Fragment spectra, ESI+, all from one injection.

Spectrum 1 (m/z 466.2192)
MAIN PEAKS:
114.0915 [C6H12NO+]	188.0708 [C11H10NO2+]	205.0974 [C11H13N2O2+]	300.1710 [C17H22N3O2+]	346.1767 [C18H24N3O4+]	382.1768 [C21H24N3O4+]
OTHER PEAKS:
112.0757	116.0705	120.0810	129.1020	130.0654	130.0862	136.0759 [C8H10NO+]	156.0813	166.0861	169.0973	189.0747	206.1007	213.1235 [C10H17N2O3+]	216.1234	229.0977	229.1552 [C11H21N2O3+]	247.1081 [C13H15N2O3+]	256.1186	304.1658 [C16H22N3O3+]	328.1656 [C18H22N3O3+]	347.1795	466.2236 [C22H32N3O8+ (precursor)]
Annotation: C22H32N3O8+; most likely C22H31N3O8 as [M+H]+. No structure assigned. Retention 3.0 min.

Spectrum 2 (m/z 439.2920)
MAIN PEAKS:
183.1494 [C10H19N2O+]	211.1444 [C11H19N2O2+]	229.1550 [C11H21N2O3+]	326.2078 [C16H28N3O4+]
OTHER PEAKS:
110.0713	116.0705	120.0809	126.0551 [C6H8NO2+]	129.1024	130.0863	167.1543	181.1332	184.1527	195.1125	209.1288	212.1478	213.1234	223.1441	230.1583	234.1237	235.1559	236.1587	281.1139	281.1619	297.1445	308.1968	327.2115	439.2921 [C22H39N4O5+ (precursor)]
Annotation: C22H39N4O5+; most likely C22H38N4O5 as [M+H]+. No structure assigned. Class: Polypeptides. Retention 3.0 min.
Structure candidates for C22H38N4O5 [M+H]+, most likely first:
  0.09 CC(C)CC(N)C(=O)N1CCCC1C(=O)N1CCCC1C(=O)NC(CC(C)C)C(=O)O
  0.07 CCC(C)C(N)C(=O)N1CCCC1C(=O)N1CCCC1C(=O)NC(CC(C)C)C(=O)O (in silico)
  0.04 CCC(C)C(NC(=O)C1CCCN1C(=O)C1CCCN1C(=O)C(N)CC(C)C)C(=O)O (in silico)
  0.04 CCC(C)C(N)C(=O)N1CCCC1C(=O)N1CCCC1C(=O)NC(C(=O)O)C(C)CC (in silico)
  0.76 none of these

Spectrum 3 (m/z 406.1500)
MAIN PEAKS:
120.0809	128.1071 [C7H14NO+]	242.1177 [C15H16NO2+]	268.0971 [C16H14NO3+]	286.1076 [C16H16NO4+]	287.1968	406.1501 [C20H24NO8+ (precursor)]
OTHER PEAKS:
103.0390 [C4H7O3+]	103.0543	121.0842	139.0391 [C7H7O3+]	166.0863 [C9H12NO2+]	167.0341	169.0863 [C9H13O3+]	222.1127 [C12H16NO3+]	240.1020 [C15H14NO2+]	241.1911	245.1861	270.0974 [C12H16NO6+]	270.1126 [C16H16NO3+]	288.1075 [C12H18NO7+]	314.1028 [C17H16NO5+]	314.1383 [C18H20NO4+]	323.1969	342.1328 [C19H20NO5+]	343.1299	360.1443 [C19H22NO6+]	388.1387
Annotation: Composition C20H24NO8+; not identified further. Class: Carboxylic acids and derivatives. Retention 3.1 min.

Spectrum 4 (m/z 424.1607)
MAIN PEAKS:
120.0809	242.1178 [C15H16NO2+]	286.1077 [C16H16NO4+]	406.1502 [C20H24NO8+]
OTHER PEAKS:
103.0391 [C4H7O3+]	121.0842	139.0391 [C7H7O3+]	166.0865 [C9H12NO2+]	167.0341 [C8H7O4+]	169.0862	222.1128 [C12H16NO3+]	240.1023 [C15H14NO2+]	241.0711	243.1214	247.1558	259.0818 [C11H15O7+]	268.0972	270.1128 [C16H16NO3+]	287.1112	288.1235 [C16H18NO4+]	304.1184 [C16H18NO5+]	314.1026 [C17H16NO5+]	332.1136	342.1342	360.1445 [C19H22NO6+]	362.1603 [C19H24NO6+]	388.1397 [C20H22NO7+]	407.1536
Annotation: C20H26NO9+; most likely C20H25NO9 as [M+H]+. No structure assigned. Class: Carboxylic acids and derivatives. Retention 3.1 min.

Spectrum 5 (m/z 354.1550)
MAIN PEAKS:
120.0808	216.1022 [C13H14NO2+]	336.1444 [C17H22NO6+]
OTHER PEAKS:
103.0390 [C4H7O3+]	103.0543	115.0390 [C5H7O3+]	121.0841	131.0492	148.0757	166.0864	167.1544	189.0758 [C8H13O5+]	195.1493	205.0861	217.1056	222.1127 [C12H16NO3+]	223.1443	234.1127 [C13H16NO3+]	235.1161	240.1232	244.0970 [C14H14NO3+]	245.1006	262.1076	290.1389	318.1339 [C17H20NO5+]	337.1477
Annotation: C17H24NO7+; most likely C17H23NO7 as [M+H]+. No structure assigned. Class: Carboxylic acids and derivatives. Retention 3.1 min.

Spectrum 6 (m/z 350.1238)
MAIN PEAKS:
120.0809	166.0865 [C9H12NO2+]
OTHER PEAKS:
103.0543	111.0442	121.0843	130.0653	131.0492	139.0391 [C7H7O3+]	140.0425	140.0707	140.1073	150.0551	156.1022	157.0497	167.0340 [C8H7O4+]	167.0900	168.0658 [C8H10NO3+]	185.0447	186.0762	196.0607	214.0712 [C9H12NO5+]	232.0819 [C9H14NO6+]	240.1020	268.0971 [C16H14NO3+]	286.1079 [C16H16NO4+]	287.1119	304.1183 [C16H18NO5+]	314.1022
Annotation: C17H20NO7+; most likely C17H19NO7 as [M+H]+. No structure assigned. Class: Carboxylic acids and derivatives. Retention 3.1 min.

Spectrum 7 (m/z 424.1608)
MAIN PEAKS:
120.0809	286.1077 [C16H16NO4+]	406.1501 [C20H24NO8+]
OTHER PEAKS:
103.0391 [C4H7O3+]	121.0841	139.0391 [C7H7O3+]	166.0865 [C9H12NO2+]	167.0342 [C8H7O4+]	213.0765	222.1128 [C12H16NO3+]	240.1021 [C15H14NO2+]	241.0708 [C11H13O6+]	242.1179 [C15H16NO2+]	247.1555	258.1127	259.0819 [C11H15O7+]	268.0972	270.0976 [C12H16NO6+]	270.1129 [C16H16NO3+]	288.1081 [C12H18NO7+]	288.1236	304.1180 [C16H18NO5+]	314.1025 [C17H16NO5+]	342.1343 [C19H20NO5+]	360.1444 [C19H22NO6+]	362.1605 [C19H24NO6+]	388.1405	407.1540
Annotation: C20H26NO9+; most likely C20H25NO9 as [M+H]+. No structure assigned. Class: Carboxylic acids and derivatives. Retention 3.2 min.

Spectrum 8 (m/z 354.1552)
MAIN PEAKS:
120.0809	216.1022 [C13H14NO2+]	336.1444 [C17H22NO6+]
OTHER PEAKS:
103.0390 [C4H7O3+]	103.0543	115.0391 [C5H7O3+]	121.0842	131.0492	148.0759	166.0865	167.1544	189.0759 [C8H13O5+]	192.1023	195.1493	205.0860	217.1056	222.1127 [C12H16NO3+]	223.1444	234.1127 [C13H16NO3+]	244.0971 [C14H14NO3+]	245.1006	257.1862	262.1075 [C14H16NO4+]	290.1389	309.0286	318.1340	337.1185	337.1478
Annotation: C17H24NO7+; most likely C17H23NO7 as [M+H]+. No structure assigned. Class: Carboxylic acids and derivatives. Retention 3.2 min.

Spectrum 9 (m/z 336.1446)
MAIN PEAKS:
120.0809	216.1022 [C13H14NO2+]	336.1445 [C17H22NO6+ (precursor)]
OTHER PEAKS:
101.0598	103.0391 [C4H7O3+]	103.0543 [C8H7+]	115.0391 [C5H7O3+]	115.0755	116.0706	121.0842	123.0805	131.0493 [C9H7O+]	148.0758	149.0599	166.0864 [C9H12NO2+]	181.0858	189.0759 [C8H13O5+]	198.0914	205.0860	217.1058	222.1128 [C12H16NO3+]	227.0916	234.1127 [C13H16NO3+]	244.0971 [C14H14NO3+]	245.1006	262.1077 [C14H16NO4+]	290.1385	318.1337 [C17H20NO5+]
Annotation: Composition C17H22NO6+; not identified further. Retention 3.2 min.

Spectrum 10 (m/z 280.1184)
MAIN PEAKS:
120.0809	166.0865 [C9H12NO2+]	216.1022 [C13H14NO2+]
OTHER PEAKS:
103.0543	115.0391 [C5H7O3+]	121.0842	131.0492 [C9H7O+]	149.0599	167.0897	188.1069	198.0914	217.1056	234.1128 [C13H16NO3+]	244.0971 [C14H14NO3+]	245.1010	262.1077 [C14H16NO4+]	263.1113	280.1184 [C14H18NO5+ (precursor)]
Annotation: C14H18NO5+; most likely C14H17NO5 as [M+H]+. No structure assigned. Class: Carboxylic acids and derivatives. Retention 3.3 min.
Structure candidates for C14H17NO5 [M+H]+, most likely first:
  0.14 5-[[(1S)-1-carboxy-2-phenylethyl]amino]-5-oxopentanoic acid, O=C(O)CCCC(=O)NC(Cc1ccccc1)C(=O)O
  0.04 CC(CC(=O)NC(Cc1ccccc1)C(=O)O)C(=O)O (in silico)
  0.04 CC(CC(=O)O)C(=O)NC(Cc1ccccc1)C(=O)O (in silico)
  0.78 none of these

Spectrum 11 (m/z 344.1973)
MAIN PEAKS:
158.0966 [C11H12N+]
OTHER PEAKS:
132.1020 [C6H14NO2+]	138.0914	141.1023 [C7H13N2O+]	144.0809	156.0811	159.0920	159.1000	168.0809 [C12H10N+]	170.0602	170.0966 [C12H12N+]	174.0915	184.0759 [C12H10NO+]	184.0970 [C9H14NO3+]	185.1001	185.1076 [C12H13N2+]	187.1081 [C8H15N2O3+]	187.1230 [C12H15N2+]	195.0766 [C9H11N2O3+]	196.0756 [C13H10NO+]	212.0919	213.0947	288.1346 [C15H18N3O3+]	301.1551	325.1761	326.1796	327.1704 [C19H23N2O3+]	344.1971 [C19H26N3O3+ (precursor)]
Annotation: C19H26N3O3+; most likely C19H25N3O3 as [M+H]+. No structure assigned. Class: Carboxylic acids and derivatives. Retention 3.3 min.
Structure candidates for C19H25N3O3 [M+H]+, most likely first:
  0.11 CCC(C)C(NC(=O)C1Cc2c([nH]c3ccccc23)C(C)N1)C(=O)O (in silico)
  0.03 CC(C)CC(NC(=O)C1Cc2c([nH]c3ccccc23)C(C)N1)C(=O)O (in silico)
  0.86 none of these

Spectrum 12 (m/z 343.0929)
MAIN PEAKS:
343.0929 [C17H15N2O6+ (precursor)]
OTHER PEAKS:
116.0707	130.0652 [C9H8N+]	132.1019	157.0763 [C10H9N2+]	180.0809 [C13H10N+]	183.1496	202.0738 [C11H10N2O2+•]	203.0816 [C11H11N2O2+]	204.0859	211.1442	212.0919	224.0703 [C14H10NO2+]	226.0738 [C13H10N2O2+•]	227.0820 [C13H11N2O2+]	235.0867 [C15H11N2O+]	237.1021 [C15H13N2O+]	253.0975 [C15H13N2O2+]	255.1133 [C15H15N2O2+]	255.1854	271.1088 [C15H15N2O3+]	279.0764 [C16H11N2O3+]	281.0920 [C16H13N2O3+]	297.0873 [C16H13N2O4+]	299.1028 [C16H15N2O4+]	315.0976 [C16H15N2O5+]	325.0821 [C17H13N2O5+]	325.1759
Annotation: C17H15N2O6+; most likely C17H14N2O6 as [M+H]+. No structure assigned. Retention 3.5 min.

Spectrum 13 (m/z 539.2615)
MAIN PEAKS:
183.1242 [C8H15N4O+]	348.2035 [C17H26N5O3+]	495.2719 [C26H35N6O4+]	496.2749	539.2617 [C27H35N6O6+ (precursor)]
OTHER PEAKS:
112.0863	120.0801	124.0750	140.0811 [C6H10N3O+]	141.1023 [C7H13N2O+]	166.0965	215.1180 [C13H15N2O+]	242.1292 [C14H16N3O+]	243.1130 [C14H15N2O2+]	243.1494 [C15H19N2O+]	270.1240 [C15H16N3O2+]	285.1714 [C16H21N4O+]	302.1974	313.1681	330.1927	331.1761	339.1708 [C20H23N2O3+]	349.2061	359.1606	436.2241 [C25H30N3O4+]	437.2259	478.2452 [C26H32N5O4+]	479.2489
Annotation: C27H35N6O6+; most likely C27H34N6O6 as [M+H]+. No structure assigned. Class: Carboxylic acids and derivatives. Retention 3.7 min.

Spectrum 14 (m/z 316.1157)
MAIN PEAKS:
202.0840 [C10H13NNaO2+]	316.1159 [C15H19NNaO5+ (precursor)]
OTHER PEAKS:
137.0211	203.0874
Annotation: C15H19NNaO5+; most likely C15H19NO5 as [M+Na]+. No structure assigned. Retention 3.8 min.

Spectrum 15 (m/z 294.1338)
MAIN PEAKS:
120.0809	180.1021 [C10H14NO2+]	216.1022 [C13H14NO2+]	244.0971 [C14H14NO3+]
OTHER PEAKS:
103.0543	115.0391 [C5H7O3+]	121.0649 [C8H9O+]	121.0842	129.0547	131.0493 [C9H7O+]	163.0755 [C10H11O2+]	181.1054	188.1071	198.0914	217.1056	234.1127 [C13H16NO3+]	245.1005	262.1076	266.1026	276.1234 [C15H18NO4+]	277.1268
Annotation: Composition C15H20NO5+; not identified further. Class: Carboxylic acids and derivatives. Retention 3.9 min.

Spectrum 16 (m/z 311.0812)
MAIN PEAKS:
156.0115 [C6H6NO2S+ (*S(=O)(=O)c1ccc(N)cc1)]	156.0770 [C6H10N3O2+ (*Nc1cc(OC)nc(OC)n1)]	311.0811 [C12H15N4O4S+ (precursor)]
OTHER PEAKS:
108.0444 [C6H6NO+]	110.0603	114.0551	123.0804	155.0692	157.0152	157.0802	164.0710	184.0235	198.0758	218.0232 [C6H8N3O4S+ (*S(=O)(=O)Nc1cc(OC)nc(OC)n1)]	225.1024	230.0803	236.0332	237.1094	245.1035 [C12H13N4O2+]	246.1070	247.1191	264.1597	265.0609	271.1083
Annotation: C12H14N4O4S, seen as [M+H]+. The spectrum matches Sulfadimethoxine, COc1cc(NS(=O)(=O)c2ccc(N)cc2)nc(OC)n1 (MSI level 2). Class: Benzene and substituted derivatives. Retention 3.9 min.

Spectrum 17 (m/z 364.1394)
MAIN PEAKS:
120.0809	180.1021 [C10H14NO2+]	286.1077 [C16H16NO4+]
OTHER PEAKS:
103.0544	111.0441	121.0649	121.0842	131.0493	139.0391 [C7H7O3+]	153.0547	163.0756	167.0341 [C8H7O4+]	181.1053	185.0446	240.1021 [C15H14NO2+]	268.0971 [C16H14NO3+]	269.1006	287.1112	300.1233	304.1182	314.1027 [C17H16NO5+]	328.1183	346.1291
Annotation: C18H22NO7+; most likely C18H21NO7 as [M+H]+. No structure assigned. Class: Carboxylic acids and derivatives. Retention 3.9 min.

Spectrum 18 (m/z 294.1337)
MAIN PEAKS:
120.0808	180.1020 [C10H14NO2+]	216.1021 [C13H14NO2+]	244.0970 [C14H14NO3+]
OTHER PEAKS:
103.0542	115.0390 [C5H7O3+]	121.0648 [C8H9O+]	121.0841	129.0546	131.0492 [C9H7O+]	163.0755 [C10H11O2+]	181.1053	188.1071	198.0915	217.1055	234.1126 [C13H16NO3+]	245.1005	262.1076	276.1232 [C15H18NO4+]	277.1267
Annotation: Composition C15H20NO5+; not identified further. Class: Carboxylic acids and derivatives. Retention 4.0 min.

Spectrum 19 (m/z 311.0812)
MAIN PEAKS:
156.0115 [C6H6NO2S+ (*S(=O)(=O)c1ccc(N)cc1)]	156.0770 [C6H10N3O2+ (*Nc1cc(OC)nc(OC)n1)]	311.0812 [C12H15N4O4S+ (precursor)]
OTHER PEAKS:
108.0445 [C6H6NO+]	110.0600	123.0417	123.0805	136.1121	155.0690	157.0153	157.0803	181.0839	218.0233 [C6H8N3O4S+ (*S(=O)(=O)Nc1cc(OC)nc(OC)n1)]	230.0805	245.1036 [C12H13N4O2+]	246.1077
Annotation: Level 2: Sulfadimethoxine | C12H14N4O4S | [M+H]+ | COc1cc(NS(=O)(=O)c2ccc(N)cc2)nc(OC)n1. Compound class: Benzene and substituted derivatives. Retention 4.0 min.

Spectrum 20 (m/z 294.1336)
MAIN PEAKS:
120.0809	180.1021 [C10H14NO2+]	216.1022 [C13H14NO2+]	244.0971 [C14H14NO3+]
OTHER PEAKS:
103.0543	115.0391 [C5H7O3+]	121.0649 [C8H9O+]	121.0842	129.0547	131.0493 [C9H7O+]	146.0602	163.0755 [C10H11O2+]	181.1055	188.1070	198.0915	217.1056	234.1127 [C13H16NO3+]	245.1004	262.1076	266.1024	276.1234 [C15H18NO4+]	277.1268
Annotation: C15H20NO5+; most likely C15H19NO5 as [M+H]+. No structure assigned. Class: Carboxylic acids and derivatives. Retention 4.1 min.
Structure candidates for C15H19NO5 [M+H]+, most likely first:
  0.06 COC(=O)C(Cc1ccccc1)NC(=O)CC(C)C(=O)O
  0.05 COC(=O)C(Cc1ccccc1)NC(=O)CCCC(=O)O
  0.05 COC(=O)C(Cc1ccccc1)NC(=O)C(C)CC(=O)O
  0.84 none of these

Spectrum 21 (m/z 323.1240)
MAIN PEAKS:
198.0915 [C13H12NO+]	214.0864 [C13H12NO2+]	242.0814 [C14H12NO3+]	260.0920 [C14H14NO4+]	306.0975 [C15H16NO6+]
OTHER PEAKS:
113.0234 [C5H5O3+]	119.0731	120.0809	131.0493	149.0599	164.0708	166.0865 [C9H12NO2+]	168.0293	170.0966 [C12H12N+]	174.0552	186.0915	196.0758 [C13H10NO+]	199.0948	215.0900	216.1022	232.0971 [C13H14NO3+]	233.1006	243.0849	244.0968	261.0955	262.1076	288.0869	307.1009
Annotation: Composition C15H19N2O6+; not identified further. Class: Carboxylic acids and derivatives. Retention 4.3 min.

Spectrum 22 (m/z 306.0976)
MAIN PEAKS:
113.0234 [C5H5O3+]	120.0809	166.0865 [C9H12NO2+]	196.0758 [C13H10NO+]	198.0915 [C13H12NO+]	214.0865 [C13H12NO2+]	232.0971 [C13H14NO3+]	242.0814 [C14H12NO3+]	260.0921 [C14H14NO4+]
OTHER PEAKS:
103.0543 [C8H7+]	113.0598	119.0732	121.0843	131.0493 [C9H7O+]	149.0599 [C9H9O2+]	164.0709	168.0293 [C7H6NO4+]	170.0967 [C12H12N+]	174.0552	186.0916 [C12H12NO+]	197.0780	199.0950	215.0901	216.1023 [C13H14NO2+]	233.1009	243.0849	261.0957	306.0974 [C15H16NO6+ (precursor)]
Annotation: Composition C15H16NO6+; not identified further. Class: Carboxylic acids and derivatives. Retention 4.3 min.

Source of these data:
Organism or sample type: Variovorax sp. OV700
MS platform: Q Exactive
Study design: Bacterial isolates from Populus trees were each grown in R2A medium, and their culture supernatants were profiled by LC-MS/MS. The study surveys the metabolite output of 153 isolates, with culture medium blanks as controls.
Strain: Variovorax sp. OV700
Material: culture supernatant
Method: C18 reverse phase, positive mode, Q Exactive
Extract: methanol-water (1:1)
Medium: R2A
Project: Populus trees 153 microbial isolates
